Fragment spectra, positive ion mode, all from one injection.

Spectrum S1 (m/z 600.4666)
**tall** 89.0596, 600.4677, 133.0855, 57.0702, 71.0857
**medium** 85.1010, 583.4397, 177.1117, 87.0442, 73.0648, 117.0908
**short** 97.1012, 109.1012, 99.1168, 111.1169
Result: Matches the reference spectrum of Polidocanol. Formula C30H62O10, ion [M+NH4]+, structure CCCCCCCCCCCCOCCOCCOCCOCCOCCOCCOCCOCCOCCO. The spectrum does not place double bonds or branches. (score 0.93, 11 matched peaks). tR 9.7 min.
Peak assignments: 57.0702 C4H9+; 71.0857 C5H11+; 73.0648 C4H9O+; 85.1010 C6H13+; 89.0596 C4H9O2+; 117.0908 C6H13O2+; 133.0855 C6H13O3+; 177.1117 C8H17O4+; 583.4397 C30H63O10+ (NH3 lost); 600.4677 C30H66NO10+ precursor

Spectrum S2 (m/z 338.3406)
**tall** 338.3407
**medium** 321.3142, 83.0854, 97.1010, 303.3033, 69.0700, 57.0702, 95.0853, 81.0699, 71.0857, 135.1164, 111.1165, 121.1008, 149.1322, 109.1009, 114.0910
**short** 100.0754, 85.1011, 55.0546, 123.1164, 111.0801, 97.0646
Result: Ion C22H44NO+, likely [M+H]+ of C22H43NO; structure open. tR 10.5 min.
Peak assignments: 55.0546 C4H7+; 57.0702 C4H9+; 69.0700 C5H9+; 71.0857 C5H11+; 81.0699 C6H9+; 83.0854 C6H11+; 85.1011 C6H13+; 95.0853 C7H11+; 97.0646 C6H9O+; 97.1010 C7H13+; 100.0754 C5H10NO+; 109.1009 C8H13+; 111.0801 C7H11O+; 111.1165 C8H15+; 114.0910 C6H12NO+; 121.1008 C9H13+; 123.1164 C9H15+; 135.1164 C10H15+; 149.1322 C11H17+; 303.3033 C22H39+ (H2O + NH3 lost); 321.3142 C22H41O+ (NH3 lost); 338.3407 C22H44NO+ precursor

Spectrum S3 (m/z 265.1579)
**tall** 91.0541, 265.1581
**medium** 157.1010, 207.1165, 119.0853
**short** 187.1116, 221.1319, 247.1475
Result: The ion is C19H21O+. tR 9.5 min.
Peak assignments: 91.0541 C7H7+; 119.0853 C9H11+; 157.1010 C12H13+; 187.1116 C13H15O+ (C6H6 lost); 207.1165 C16H15+ (C3H6O lost); 221.1319 C17H17+ (C2H4O lost); 265.1581 C19H21O+ precursor

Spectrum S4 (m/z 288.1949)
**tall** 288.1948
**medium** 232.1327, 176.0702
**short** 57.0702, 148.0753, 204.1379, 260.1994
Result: The ion is C18H26NO2+. tR 9.0 min.
Peak assignments: 57.0702 C4H9+; 148.0753 C9H10NO+; 176.0702 C10H10NO2+; 204.1379 C13H18NO+ (C5H8O lost); 232.1327 C14H18NO2+ (C4H8 lost); 260.1994 C17H26NO+ (CO lost); 288.1948 C18H26NO2+ precursor

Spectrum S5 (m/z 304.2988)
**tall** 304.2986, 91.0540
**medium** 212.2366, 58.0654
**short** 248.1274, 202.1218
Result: [M]+ of C21H38N: Benzododecinium, CCCCCCCCCCCC[N+](C)(C)Cc1ccccc1, or an isomer much like it. Class: Benzene and substituted derivatives. tR 9.3 min.
Chance of each structure for C21H38N [M]+: Benzododecinium, CCCCCCCCCCCC[N+](C)(C)Cc1ccccc1: 0.97; other: 0.03
Peak assignments: 58.0654 C3H8N+; 91.0540 C7H7+; 212.2366 C14H30N+ (C7H8 lost); 304.2986 C21H38N+ precursor

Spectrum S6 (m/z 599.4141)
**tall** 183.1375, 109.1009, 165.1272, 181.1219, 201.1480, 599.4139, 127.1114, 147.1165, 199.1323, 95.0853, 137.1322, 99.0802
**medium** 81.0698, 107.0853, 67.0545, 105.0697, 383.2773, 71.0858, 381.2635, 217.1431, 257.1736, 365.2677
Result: Ion C33H59O9+, likely [M+H]+ of C33H58O9; structure open. tR 9.9 min.
Peak assignments: 67.0545 C5H7+; 71.0858 C5H11+; 81.0698 C6H9+; 95.0853 C7H11+; 99.0802 C6H11O+; 105.0697 C8H9+; 107.0853 C8H11+; 109.1009 C8H13+; 127.1114 C8H15O+; 137.1322 C10H17+; 147.1165 C11H15+; 165.1272 C11H17O+; 181.1219 C11H17O2+; 183.1375 C11H19O2+; 199.1323 C11H19O3+; 201.1480 C11H21O3+; 217.1431 C11H21O4+; 257.1736 C14H25O4+; 365.2677 C22H37O4+; 381.2635 C22H37O5+; 383.2773 C22H39O5+; 599.4139 C33H59O9+ precursor

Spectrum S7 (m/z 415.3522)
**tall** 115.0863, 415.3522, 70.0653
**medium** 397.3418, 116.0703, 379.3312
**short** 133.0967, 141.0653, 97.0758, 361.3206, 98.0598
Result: Ion C23H47N2O4+, likely [M+H]+ of C23H46N2O4; structure open. tR 9.0 min.
Chance of each structure for C23H46N2O4 [M+H]+: 3-hydroxyoctadecanoyl ornithine, CCCCCCCCCCCCCCCC(O)CC(=O)NC(CCCN)C(=O)O: 0.20; other: 0.80
Peak assignments: 70.0653 C4H8N+; 115.0863 C5H11N2O+; 116.0703 C5H10NO2+; 379.3312 C23H43N2O2+ (2 H2O lost); 397.3418 C23H45N2O3+ (H2O lost); 415.3522 C23H47N2O4+ precursor

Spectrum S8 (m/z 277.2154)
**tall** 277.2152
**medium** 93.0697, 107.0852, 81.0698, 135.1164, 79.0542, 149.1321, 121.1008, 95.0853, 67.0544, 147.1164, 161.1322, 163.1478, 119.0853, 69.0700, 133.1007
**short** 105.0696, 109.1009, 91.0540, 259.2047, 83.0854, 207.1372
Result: The ion is C18H29O2+. tR 9.5 min.
Peak assignments: 67.0544 C5H7+; 69.0700 C5H9+; 79.0542 C6H7+; 81.0698 C6H9+; 83.0854 C6H11+; 91.0540 C7H7+; 93.0697 C7H9+; 95.0853 C7H11+; 105.0696 C8H9+; 107.0852 C8H11+; 109.1009 C8H13+; 119.0853 C9H11+; 121.1008 C9H13+; 133.1007 C10H13+; 135.1164 C10H15+; 147.1164 C11H15+; 149.1321 C11H17+; 161.1322 C12H17+; 163.1478 C12H19+; 207.1372 C13H19O2+ (C5H10 lost); 259.2047 C18H27O+ (H2O lost); 277.2152 C18H29O2+ precursor

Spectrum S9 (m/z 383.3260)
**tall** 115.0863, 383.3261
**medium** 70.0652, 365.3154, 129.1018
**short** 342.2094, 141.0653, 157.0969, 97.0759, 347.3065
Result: Ion C22H43N2O3+, likely [M+H]+ of C22H42N2O3; structure open. tR 9.6 min.
Chance of each structure for C22H42N2O3 [M+H]+: CCCCCCCCCCCCCCC(O)CC(=O)NC1CCCNC1=O (in silico): 0.22; other: 0.78
Peak assignments: 70.0652 C4H8N+; 115.0863 C5H11N2O+; 129.1018 C6H13N2O+; 365.3154 C22H41N2O2+ (H2O lost); 383.3261 C22H43N2O3+ precursor

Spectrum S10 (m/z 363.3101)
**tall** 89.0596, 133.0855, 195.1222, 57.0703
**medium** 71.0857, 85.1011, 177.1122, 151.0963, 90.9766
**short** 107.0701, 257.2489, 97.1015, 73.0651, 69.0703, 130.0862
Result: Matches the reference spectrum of 3,6,9,12-Tetraoxatetracosan-1-ol. Formula C20H42O5, ion [M+H]+, structure CCCCCCCCCCCCOCCOCCOCCOCCO. Branching and double-bond position are not determined by this spectrum. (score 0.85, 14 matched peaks). tR 9.8 min.
Peak assignments: 57.0703 C4H9+; 69.0703 C5H9+; 71.0857 C5H11+; 73.0651 C4H9O+; 85.1011 C6H13+; 97.1015 C7H13+; 107.0701 C4H11O3+; 151.0963 C6H15O4+; 195.1222 C8H19O5+

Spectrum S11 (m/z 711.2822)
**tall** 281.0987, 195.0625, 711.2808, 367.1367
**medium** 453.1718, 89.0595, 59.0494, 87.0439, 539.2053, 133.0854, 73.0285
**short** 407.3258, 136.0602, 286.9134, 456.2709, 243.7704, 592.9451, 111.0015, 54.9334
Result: Ion C32H48NaO16+, likely [M+Na]+ of C32H48O16; structure open. tR 9.0 min.
Chance of each structure for C32H48O16 [M+Na]+: CC1CC(=O)OC(C)CC(=O)OC(C)CC(=O)OC(C)CC(=O)OC(C)CC(=O)OC(C)CC(=O)OC(C)CC(=O)OC(C)CC(=O)O1: 0.45; CCC1OC(=O)C(CC)OC(=O)C(CC)OC(=O)C(CC)OC(=O)C(CC)OC(=O)C(CC)OC(=O)C(CC)OC(=O)C(CC)OC1=O: 0.08; other: 0.47
Peak assignments: 59.0494 C3H7O+; 73.0285 C3H5O2+; 87.0439 C4H7O2+; 89.0595 C4H9O2+; 133.0854 C6H13O3+; 195.0625 C8H12NaO4+; 281.0987 C12H18NaO6+; 367.1367 C18H23O8+; 453.1718 C20H30NaO10+; 711.2808 C32H48NaO16+ precursor

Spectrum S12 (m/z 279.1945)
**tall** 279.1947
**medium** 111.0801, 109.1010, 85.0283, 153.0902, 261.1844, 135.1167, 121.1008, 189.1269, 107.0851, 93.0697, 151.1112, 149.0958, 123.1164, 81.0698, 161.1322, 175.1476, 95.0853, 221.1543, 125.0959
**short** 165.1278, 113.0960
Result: The ion is C17H27O3+. tR 8.5 min.
Peak assignments: 81.0698 C6H9+; 85.0283 C4H5O2+; 93.0697 C7H9+; 95.0853 C7H11+; 107.0851 C8H11+; 109.1010 C8H13+; 111.0801 C7H11O+; 113.0960 C7H13O+; 121.1008 C9H13+; 123.1164 C9H15+; 125.0959 C8H13O+; 135.1167 C10H15+; 149.0958 C10H13O+; 151.1112 C10H15O+; 153.0902 C9H13O2+; 161.1322 C12H17+; 165.1278 C11H17O+; 175.1476 C13H19+; 189.1269 C13H17O+ (C4H10O2 lost); 261.1844 C17H25O2+ (H2O lost); 279.1947 C17H27O3+ precursor

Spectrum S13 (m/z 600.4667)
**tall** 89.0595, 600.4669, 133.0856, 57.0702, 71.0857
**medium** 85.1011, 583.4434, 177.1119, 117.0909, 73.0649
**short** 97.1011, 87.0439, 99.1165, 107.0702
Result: Putatively Polidocanol (C30H62O10, [M+NH4]+): OCCOCCOCCOCCOCCOCCOCCOCCOCCOCCCCCCCCCCCC Chain isomers are possible. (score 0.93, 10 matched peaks). tR 9.3 min.
Peak assignments: 57.0702 C4H9+; 71.0857 C5H11+; 73.0649 C4H9O+; 85.1011 C6H13+; 89.0595 C4H9O2+; 117.0909 C6H13O2+; 133.0856 C6H13O3+; 177.1119 C8H17O4+; 600.4669 C30H66NO10+ precursor

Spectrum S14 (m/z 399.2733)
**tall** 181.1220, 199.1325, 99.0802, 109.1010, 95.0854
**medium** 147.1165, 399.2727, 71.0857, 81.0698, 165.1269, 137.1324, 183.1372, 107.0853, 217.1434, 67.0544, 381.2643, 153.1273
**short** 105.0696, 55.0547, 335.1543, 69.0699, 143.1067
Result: Ion C22H39O6+, likely [M+H]+ of C22H38O6; structure open. tR 8.7 min.
Chance of each structure for C22H38O6 [M+H]+: CCC(O)CC1CCC(C(C)C(=O)OC(CC)CC2CCC(C(C)C=O)O2)O1 (in silico): 0.14; CC=CC1OC(=O)C(C)C(O)C(C)C(O)C(C)CC(C)C(=O)C(C)C(O)C1C: 0.13; other: 0.73
Peak assignments: 55.0547 C4H7+; 67.0544 C5H7+; 71.0857 C5H11+; 81.0698 C6H9+; 95.0854 C7H11+; 99.0802 C6H11O+; 105.0696 C8H9+; 107.0853 C8H11+; 109.1010 C8H13+; 137.1324 C10H17+; 147.1165 C11H15+; 153.1273 C10H17O+; 165.1269 C11H17O+; 181.1220 C11H17O2+; 183.1372 C11H19O2+; 199.1325 C11H19O3+; 217.1434 C11H21O4+; 399.2727 C22H39O6+ precursor

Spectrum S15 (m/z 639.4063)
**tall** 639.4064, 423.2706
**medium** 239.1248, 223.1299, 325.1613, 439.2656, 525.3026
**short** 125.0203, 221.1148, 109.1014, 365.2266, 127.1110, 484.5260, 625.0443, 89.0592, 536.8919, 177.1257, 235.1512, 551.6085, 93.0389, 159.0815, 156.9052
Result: Ion C33H60NaO10+, likely [M+Na]+ of C33H60O10; structure open. tR 9.9 min.
Peak assignments: 109.1014 C8H13+; 125.0203 C4H6NaO3+; 221.1148 C11H18NaO3+; 223.1299 C11H20NaO3+; 239.1248 C11H20NaO4+; 325.1613 C15H26NaO6+; 423.2706 C22H40NaO6+; 439.2656 C22H40NaO7+; 525.3026 C26H46NaO9+; 639.4064 C33H60NaO10+ precursor

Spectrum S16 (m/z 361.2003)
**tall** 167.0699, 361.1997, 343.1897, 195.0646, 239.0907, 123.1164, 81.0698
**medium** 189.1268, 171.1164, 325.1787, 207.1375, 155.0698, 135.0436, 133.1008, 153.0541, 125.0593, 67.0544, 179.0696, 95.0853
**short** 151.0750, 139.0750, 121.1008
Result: The ion is C21H29O5+. tR 8.5 min.
Peak assignments: 67.0544 C5H7+; 81.0698 C6H9+; 95.0853 C7H11+; 121.1008 C9H13+; 123.1164 C9H15+; 125.0593 C7H9O2+; 133.1008 C10H13+; 135.0436 C8H7O2+; 139.0750 C8H11O2+; 151.0750 C9H11O2+; 153.0541 C8H9O3+; 155.0698 C8H11O3+; 167.0699 C9H11O3+; 171.1164 C13H15+; 179.0696 C10H11O3+; 189.1268 C13H17O+; 195.0646 C10H11O4+; 207.1375 C13H19O2+; 239.0907 C12H15O5+; 325.1787 C21H25O3+ (2 H2O lost); 343.1897 C21H27O4+ (H2O lost); 361.1997 C21H29O5+ precursor

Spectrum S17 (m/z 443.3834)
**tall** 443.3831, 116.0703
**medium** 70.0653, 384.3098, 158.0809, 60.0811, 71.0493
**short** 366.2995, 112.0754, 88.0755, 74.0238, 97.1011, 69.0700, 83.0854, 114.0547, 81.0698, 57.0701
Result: C25H51N2O4+ fits the precursor and fragments; [M+H]+ of C25H50N2O4. Structure not assigned. tR 8.7 min.
Peak assignments: 60.0811 C3H10N+; 69.0700 C5H9+; 70.0653 C4H8N+; 71.0493 C4H7O+; 74.0238 C2H4NO2+; 88.0755 C4H10NO+; 97.1011 C7H13+; 112.0754 C6H10NO+; 116.0703 C5H10NO2+; 158.0809 C7H12NO3+; 366.2995 C22H40NO3+ (C3H11NO lost); 384.3098 C22H42NO4+ (C3H9N lost); 443.3831 C25H51N2O4+ precursor

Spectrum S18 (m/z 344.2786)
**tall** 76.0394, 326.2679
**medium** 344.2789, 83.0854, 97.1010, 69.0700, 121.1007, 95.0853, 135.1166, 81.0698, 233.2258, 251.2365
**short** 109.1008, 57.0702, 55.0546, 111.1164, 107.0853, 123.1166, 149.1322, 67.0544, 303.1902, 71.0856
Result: The ion is C19H38NO4+. Class: Carboxylic acids and derivatives. tR 9.6 min.
Peak assignments: 57.0702 C4H9+; 69.0700 C5H9+; 76.0394 C2H6NO2+; 81.0698 C6H9+; 83.0854 C6H11+; 95.0853 C7H11+; 97.1010 C7H13+; 109.1008 C8H13+; 121.1007 C9H13+; 135.1166 C10H15+; 233.2258 C17H29+; 251.2365 C17H31O+ (C2H7NO3 lost); 326.2679 C19H36NO3+ (H2O lost); 344.2789 C19H38NO4+ precursor

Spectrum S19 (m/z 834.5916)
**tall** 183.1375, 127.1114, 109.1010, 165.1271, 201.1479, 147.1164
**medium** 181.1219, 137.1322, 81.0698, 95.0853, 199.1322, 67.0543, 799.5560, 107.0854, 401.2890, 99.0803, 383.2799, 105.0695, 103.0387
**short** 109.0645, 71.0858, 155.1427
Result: Ion C44H84NO13+, likely [M+NH4]+ of C44H80O13; structure open. tR 10.4 min.
Peak assignments: 67.0543 C5H7+; 81.0698 C6H9+; 95.0853 C7H11+; 99.0803 C6H11O+; 103.0387 C4H7O3+; 105.0695 C8H9+; 107.0854 C8H11+; 109.1010 C8H13+; 127.1114 C8H15O+; 137.1322 C10H17+; 147.1164 C11H15+; 165.1271 C11H17O+; 181.1219 C11H17O2+; 183.1375 C11H19O2+; 199.1322 C11H19O3+; 201.1479 C11H21O3+; 401.2890 C22H41O6+; 799.5560 C44H79O12+ (H2O + NH3 lost)

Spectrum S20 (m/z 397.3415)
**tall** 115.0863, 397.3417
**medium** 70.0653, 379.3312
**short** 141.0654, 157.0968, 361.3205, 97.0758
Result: Ion C23H45N2O3+, likely [M+H]+ of C23H44N2O3; structure open. Class: Carboxylic acids and derivatives. tR 9.9 min.
Peak assignments: 70.0653 C4H8N+; 115.0863 C5H11N2O+; 379.3312 C23H43N2O2+ (H2O lost); 397.3417 C23H45N2O3+ precursor

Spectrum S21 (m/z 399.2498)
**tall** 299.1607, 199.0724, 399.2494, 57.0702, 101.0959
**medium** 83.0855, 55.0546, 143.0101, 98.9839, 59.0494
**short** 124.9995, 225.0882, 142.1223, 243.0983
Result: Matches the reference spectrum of Tri(butoxyethyl)phosphate. Formula C18H39O7P, ion [M+H]+, structure CCCCOCCOP(=O)(OCCOCCCC)OCCOCCCC. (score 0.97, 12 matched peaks). tR 9.4 min.
Peak assignments: 55.0546 C4H7+; 57.0702 C4H9+; 59.0494 C3H7O+; 83.0855 C6H11+; 98.9839 H4O4P+; 101.0959 C6H13O+; 124.9995 C2H6O4P+; 143.0101 C2H8O5P+; 199.0724 C6H16O5P+; 225.0882 C8H18O5P+; 243.0983 C8H20O6P+; 299.1607 C12H28O6P+; 399.2494 C18H40O7P+ precursor

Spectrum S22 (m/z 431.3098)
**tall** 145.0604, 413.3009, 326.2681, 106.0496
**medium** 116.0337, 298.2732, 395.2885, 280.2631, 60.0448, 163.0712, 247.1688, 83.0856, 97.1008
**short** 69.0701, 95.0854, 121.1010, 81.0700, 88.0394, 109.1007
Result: Ion C22H43N2O6+, likely [M+H]+ of C22H42N2O6; structure open. Class: Carboxylic acids and derivatives. tR 9.2 min.
Chance of each structure for C22H42N2O6 [M+H]+: N-3-hydroxy-13-methyl-hexadecanoyl glycyl-serine, CC(C)CCCCCCCCCCCC(O)CC(=O)NCC(=O)NC(CO)C(=O)O: 0.30; CCCCCCCCCCCCCCC(O)CC(=O)NCC(=O)NC(CO)C(=O)O (in silico): 0.03; CCCC(C)CCCCCCCCCC(O)CC(=O)NCC(=O)NC(CO)C(=O)O: 0.03; other: 0.64
Peak assignments: 60.0448 C2H6NO+; 83.0856 C6H11+; 97.1008 C7H13+; 106.0496 C3H8NO3+; 116.0337 C4H6NO3+; 145.0604 C5H9N2O3+; 163.0712 C5H11N2O4+; 280.2631 C18H34NO+; 298.2732 C18H36NO2+; 326.2681 C19H36NO3+; 395.2885 C22H39N2O4+ (2 H2O lost); 413.3009 C22H41N2O5+ (H2O lost)

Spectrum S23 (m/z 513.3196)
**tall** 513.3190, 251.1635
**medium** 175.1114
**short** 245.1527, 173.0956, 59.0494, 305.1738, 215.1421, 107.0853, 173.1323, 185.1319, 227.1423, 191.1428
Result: Level 4: C31H45O6+. tR 10.1 min.
Peak assignments: 173.0956 C12H13O+; 175.1114 C12H15O+; 245.1527 C16H21O2+; 251.1635 C15H23O3+; 513.3190 C31H45O6+ precursor

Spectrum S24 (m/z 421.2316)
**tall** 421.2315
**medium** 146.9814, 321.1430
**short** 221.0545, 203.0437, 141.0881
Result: Ion C18H39NaO7P+, likely [M+Na]+ of C18H39O7P; structure open. tR 9.4 min.
Chance of each structure for C18H39O7P [M+Na]+: Tri(butoxyethyl)phosphate, CCCCOCCOP(=O)(OCCOCCCC)OCCOCCCC: 0.17; other: 0.83
Peak assignments: 141.0881 C6H14NaO2+; 146.9814 C2H5NaO4P+; 203.0437 C6H13NaO4P+; 221.0545 C6H15NaO5P+; 321.1430 C12H27NaO6P+; 421.2315 C18H39NaO7P+ precursor

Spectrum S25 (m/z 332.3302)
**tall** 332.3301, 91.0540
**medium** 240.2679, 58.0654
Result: [M]+ of C23H42N: Benzyl-dimethyl-tetradecylammonium, CCCCCCCCCCCCCC[N+](C)(C)Cc1ccccc1, or an isomer much like it. tR 9.8 min.
Chance of each structure for C23H42N [M]+: Benzyl-dimethyl-tetradecylammonium, CCCCCCCCCCCCCC[N+](C)(C)Cc1ccccc1: 0.97; other: 0.03
Peak assignments: 58.0654 C3H8N+; 91.0540 C7H7+; 240.2679 C16H34N+ (C7H8 lost); 332.3301 C23H42N+ precursor

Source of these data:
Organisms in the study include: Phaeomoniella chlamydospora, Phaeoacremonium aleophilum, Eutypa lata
Acquired on: Q Exactive
This injection: material: fungal culture extract
Study: Fungal Siderophores
Accession: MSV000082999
